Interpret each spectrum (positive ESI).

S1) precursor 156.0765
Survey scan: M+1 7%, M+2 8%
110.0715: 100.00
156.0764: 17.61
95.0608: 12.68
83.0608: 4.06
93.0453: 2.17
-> histidine, NC(Cc1c[nH]cn1)C(=O)O; C6H9N3O2, [M+H]+. No standard was run. It comes off at 9.2 min. Collision energy 35.
Possible structures for C6H9N3O2 [M+H]+ (probability): histidine, NC(Cc1c[nH]cn1)C(=O)O, p=0.91; something else, p=0.09
Peak formulas, by exact mass: m/z 83.0608 C4H7N2+ (piece *Cc1c[nH]cn1); m/z 95.0608 C5H7N2+ loss of CH3NO2; m/z 110.0715 C5H8N3+ histidine immonium; m/z 156.0764 precursor

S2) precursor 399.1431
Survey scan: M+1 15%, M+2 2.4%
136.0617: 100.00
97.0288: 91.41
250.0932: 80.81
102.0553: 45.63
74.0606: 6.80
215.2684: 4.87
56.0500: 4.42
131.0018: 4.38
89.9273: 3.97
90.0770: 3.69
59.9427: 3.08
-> Level 2: S-adenosyl-L-methionine | C15H22N6O5S | [M+H]+ | C[S+](CCC(N)C(=O)[O-])CC1OC(n2cnc3c(N)ncnc32)C(O)C1O. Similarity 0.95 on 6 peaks. It comes off at 9.3 min. Collision energy 35.
Peak formulas, by exact mass: m/z 56.0500 C3H6N+; m/z 74.0606 C3H8NO+; m/z 97.0288 C5H5O2+; m/z 102.0553 C4H8NO2+; m/z 136.0617 C5H6N5+ protonated adenine; m/z 250.0932 C10H12N5O3+ (piece *CC1OC(n2cnc3c(N)ncnc32)C(O)C1O)

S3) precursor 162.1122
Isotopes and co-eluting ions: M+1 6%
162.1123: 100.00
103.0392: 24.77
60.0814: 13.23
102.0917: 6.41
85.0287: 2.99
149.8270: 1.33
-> Composition C7H16NO3+; not identified further. It comes off at 9.3 min. Collision energy 35.
Peak formulas, by exact mass: m/z 60.0814 C3H10N+ loss of C4H6O3; m/z 85.0287 C4H5O2+ loss of C3H11NO; m/z 102.0917 C5H12NO+ loss of C2H4O2; m/z 103.0392 C4H7O3+ loss of C3H9N; m/z 162.1123 precursor

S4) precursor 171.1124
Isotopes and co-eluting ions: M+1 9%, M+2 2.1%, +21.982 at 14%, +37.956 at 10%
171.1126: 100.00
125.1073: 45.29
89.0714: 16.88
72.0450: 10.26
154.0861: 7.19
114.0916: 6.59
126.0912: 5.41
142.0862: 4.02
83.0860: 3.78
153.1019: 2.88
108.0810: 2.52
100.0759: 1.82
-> Composition C8H15N2O2+; not identified further. It comes off at 9.4 min. Collision energy 35.
Peak formulas, by exact mass: m/z 72.0450 C3H6NO+ loss of C5H9NO; m/z 83.0860 C6H11+ loss of C2H4N2O2; m/z 89.0714 C3H9N2O+ loss of C5H6O; m/z 100.0759 C5H10NO+ loss of C3H5NO; m/z 108.0810 C7H10N+ loss of CH5NO2; m/z 114.0916 C6H12NO+ loss of C2H3NO; m/z 125.1073 C7H13N2+ loss of CH2O2; m/z 126.0912 C7H12NO+ loss of CH3NO; m/z 142.0862 C7H12NO2+ loss of CH3N; m/z 153.1019 C8H13N2O+ loss of H2O; m/z 154.0861 C8H12NO2+ loss of NH3; m/z 171.1126 precursor

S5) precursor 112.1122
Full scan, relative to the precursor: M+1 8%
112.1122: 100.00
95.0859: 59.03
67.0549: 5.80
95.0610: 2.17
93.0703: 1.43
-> Composition C7H14N+; not identified further. It comes off at 9.5 min. Collision energy 35.
Peak formulas, by exact mass: m/z 67.0549 C5H7+ loss of C2H7N; m/z 95.0859 C7H11+ loss of NH3; m/z 112.1122 precursor

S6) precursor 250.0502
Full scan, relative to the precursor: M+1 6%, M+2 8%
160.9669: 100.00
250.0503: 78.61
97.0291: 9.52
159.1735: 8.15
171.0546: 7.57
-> Composition C7H17KNO4S+; not identified further. This ion alone may not settle the call. It comes off at 9.5 min. Collision energy 35.
Peak formulas, by exact mass: m/z 97.0291 C5H5O2+ loss of C2H12KNO2S; m/z 160.9669 C3H6KO3S+ loss of C4H11NO; m/z 250.0503 precursor

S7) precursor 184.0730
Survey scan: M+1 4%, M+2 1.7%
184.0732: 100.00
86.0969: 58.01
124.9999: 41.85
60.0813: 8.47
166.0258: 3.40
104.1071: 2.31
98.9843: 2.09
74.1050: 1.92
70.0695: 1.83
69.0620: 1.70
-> Composition C5H15NO4P+; not identified further. It comes off at 9.5 min. Collision energy 35.
Peak formulas, by exact mass: m/z 60.0813 C3H10N+ loss of C2H5O4P; m/z 86.0969 C5H12N+ loss of H3PO4; m/z 124.9999 C2H6O4P+ loss of C3H9N; m/z 184.0732 precursor

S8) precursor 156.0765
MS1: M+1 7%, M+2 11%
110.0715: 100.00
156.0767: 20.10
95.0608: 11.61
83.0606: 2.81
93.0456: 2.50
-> histidine, NC(Cc1c[nH]cn1)C(=O)O; C6H9N3O2, [M+H]+. No standard was run. Class: Carboxylic acids and derivatives. It comes off at 9.6 min. Collision energy 35.
Possible structures for C6H9N3O2 [M+H]+ (probability): histidine, NC(Cc1c[nH]cn1)C(=O)O, p=0.91; something else, p=0.09
Peak formulas, by exact mass: m/z 95.0608 C5H7N2+ loss of CH3NO2; m/z 110.0715 C5H8N3+ histidine immonium; m/z 156.0767 precursor

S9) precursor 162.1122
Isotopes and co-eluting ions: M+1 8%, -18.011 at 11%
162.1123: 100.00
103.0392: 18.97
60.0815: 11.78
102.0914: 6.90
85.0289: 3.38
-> Composition C7H16NO3+; not identified further. It comes off at 9.7 min. Collision energy 35.
Peak formulas, by exact mass: m/z 60.0815 C3H10N+ loss of C4H6O3; m/z 85.0289 C4H5O2+ loss of C3H11NO; m/z 102.0914 C5H12NO+ loss of C2H4O2; m/z 103.0392 C4H7O3+ loss of C3H9N; m/z 162.1123 precursor

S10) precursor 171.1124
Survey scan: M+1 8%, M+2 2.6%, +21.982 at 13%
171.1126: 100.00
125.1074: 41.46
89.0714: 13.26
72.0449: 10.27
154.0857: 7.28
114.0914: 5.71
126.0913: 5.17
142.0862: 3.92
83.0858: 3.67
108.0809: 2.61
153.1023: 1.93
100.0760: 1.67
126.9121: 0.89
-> Composition C8H15N2O2+; not identified further. It comes off at 9.8 min. Collision energy 35.
Peak formulas, by exact mass: m/z 72.0449 C3H6NO+ loss of C5H9NO; m/z 83.0858 C6H11+ loss of C2H4N2O2; m/z 89.0714 C3H9N2O+ loss of C5H6O; m/z 100.0760 C5H10NO+ loss of C3H5NO; m/z 108.0809 C7H10N+ loss of CH5NO2; m/z 114.0914 C6H12NO+ loss of C2H3NO; m/z 125.1074 C7H13N2+ loss of CH2O2; m/z 126.0913 C7H12NO+ loss of CH3NO; m/z 142.0862 C7H12NO2+ loss of CH3N; m/z 153.1023 C8H13N2O+ loss of H2O; m/z 154.0857 C8H12NO2+ loss of NH3; m/z 171.1126 precursor

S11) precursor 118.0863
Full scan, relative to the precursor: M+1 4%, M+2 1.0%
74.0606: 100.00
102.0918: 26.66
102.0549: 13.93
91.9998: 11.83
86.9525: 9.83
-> Composition C5H12NO2+; not identified further. It comes off at 9.8 min. Collision energy 35.
Peak formulas, by exact mass: m/z 74.0606 C3H8NO+ loss of C2H4O; m/z 102.0549 C4H8NO2+ loss of CH4

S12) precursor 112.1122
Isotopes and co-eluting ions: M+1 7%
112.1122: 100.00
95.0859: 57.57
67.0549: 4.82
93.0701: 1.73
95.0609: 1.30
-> Composition C7H14N+; not identified further. It comes off at 9.9 min. Collision energy 35.
Peak formulas, by exact mass: m/z 67.0549 C5H7+ loss of C2H7N; m/z 95.0859 C7H11+ loss of NH3; m/z 112.1122 precursor

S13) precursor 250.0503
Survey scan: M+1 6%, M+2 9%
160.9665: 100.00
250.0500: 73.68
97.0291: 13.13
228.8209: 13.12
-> Composition C7H17KNO4S+; not identified further. This ion alone may not settle the call. It comes off at 9.9 min. Collision energy 35.
Peak formulas, by exact mass: m/z 97.0291 C5H5O2+ loss of C2H12KNO2S; m/z 160.9665 C3H6KO3S+ loss of C4H11NO; m/z 250.0500 precursor

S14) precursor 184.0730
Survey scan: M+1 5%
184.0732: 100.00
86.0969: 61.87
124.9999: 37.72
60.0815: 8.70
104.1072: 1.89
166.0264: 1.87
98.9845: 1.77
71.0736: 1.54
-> Composition C5H15NO4P+; not identified further. It comes off at 9.9 min. Collision energy 35.
Peak formulas, by exact mass: m/z 60.0815 C3H10N+ loss of C2H5O4P; m/z 86.0969 C5H12N+ loss of H3PO4; m/z 124.9999 C2H6O4P+ loss of C3H9N; m/z 184.0732 precursor

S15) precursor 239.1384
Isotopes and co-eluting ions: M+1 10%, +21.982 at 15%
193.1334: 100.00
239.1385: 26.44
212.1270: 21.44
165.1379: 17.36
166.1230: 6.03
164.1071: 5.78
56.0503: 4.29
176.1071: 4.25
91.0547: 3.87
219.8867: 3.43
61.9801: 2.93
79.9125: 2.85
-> Composition C12H19N2O3+; not identified further. It comes off at 9.9 min. Collision energy 35.
Possible structures for C12H18N2O3 [M+H]+ (probability): O=C(O)C1C2CNCC(C2)C2CCCC(=O)N21, p=0.04; 2-amino-6-(2-formyl-5-methylpyrrol-1-yl)hexanoic acid, Cc1ccc(C=O)n1CCCCC(N)C(=O)O (in silico), p=0.04; O=C(O)C1CC2(CN1)CC1(CCCC1)NC2=O, p=0.03; something else, p=0.89
Peak formulas, by exact mass: m/z 56.0503 C3H6N+ loss of C9H13NO3; m/z 164.1071 C10H14NO+ loss of C2H5NO2; m/z 165.1379 C10H17N2+ loss of C2H2O3; m/z 166.1230 C10H16NO+ loss of C2H3NO2; m/z 176.1071 C11H14NO+ loss of CH5NO2; m/z 193.1334 C11H17N2O+ loss of CH2O2; m/z 239.1385 precursor

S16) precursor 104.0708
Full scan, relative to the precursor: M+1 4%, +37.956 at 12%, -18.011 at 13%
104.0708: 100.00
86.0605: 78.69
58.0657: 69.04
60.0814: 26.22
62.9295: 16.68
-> C4H10NO2+; most likely C4H9NO2 as [M+H]+. No structure assigned. Class: Carboxylic acids and derivatives. It comes off at 10.0 min. Collision energy 35.
Possible structures for C4H9NO2 [M+H]+ (probability): 3-aminoisobutanoic acid, CC(CN)C(=O)O, p=0.24; something else, p=0.76
Peak formulas, by exact mass: m/z 58.0657 C3H8N+ loss of CH2O2; m/z 60.0814 C3H10N+ loss of CO2; m/z 86.0605 C4H8NO+ loss of H2O; m/z 104.0708 precursor

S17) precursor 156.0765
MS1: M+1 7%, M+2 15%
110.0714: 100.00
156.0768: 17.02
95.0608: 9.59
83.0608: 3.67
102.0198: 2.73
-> histidine, NC(Cc1c[nH]cn1)C(=O)O; C6H9N3O2, [M+H]+. No standard was run. It comes off at 10.0 min. Collision energy 35.
Possible structures for C6H9N3O2 [M+H]+ (probability): histidine, NC(Cc1c[nH]cn1)C(=O)O, p=0.95; something else, p=0.05
Peak formulas, by exact mass: m/z 95.0608 C5H7N2+ loss of CH3NO2; m/z 110.0714 C5H8N3+ histidine immonium; m/z 156.0768 precursor

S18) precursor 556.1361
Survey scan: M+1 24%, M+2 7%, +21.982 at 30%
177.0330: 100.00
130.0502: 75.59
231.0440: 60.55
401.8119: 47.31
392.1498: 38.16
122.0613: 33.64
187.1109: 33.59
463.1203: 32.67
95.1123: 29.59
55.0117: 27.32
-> Not annotated. It comes off at 10.0 min. Collision energy 35.

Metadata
Species: Mus musculus
Mass spectrometer: Thermo Q Exactive Orbitrap
Study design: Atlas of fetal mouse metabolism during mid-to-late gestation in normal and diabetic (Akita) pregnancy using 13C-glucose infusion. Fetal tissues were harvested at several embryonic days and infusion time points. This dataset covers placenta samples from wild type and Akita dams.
Sample metadata: method: HILIC, polarity switching, 13C-glucose tracing; genotype: wild type; material: placenta; chromatography: HILIC; SeQuant ZIC-HILIC (150 x 2.1mm,5um)
Project: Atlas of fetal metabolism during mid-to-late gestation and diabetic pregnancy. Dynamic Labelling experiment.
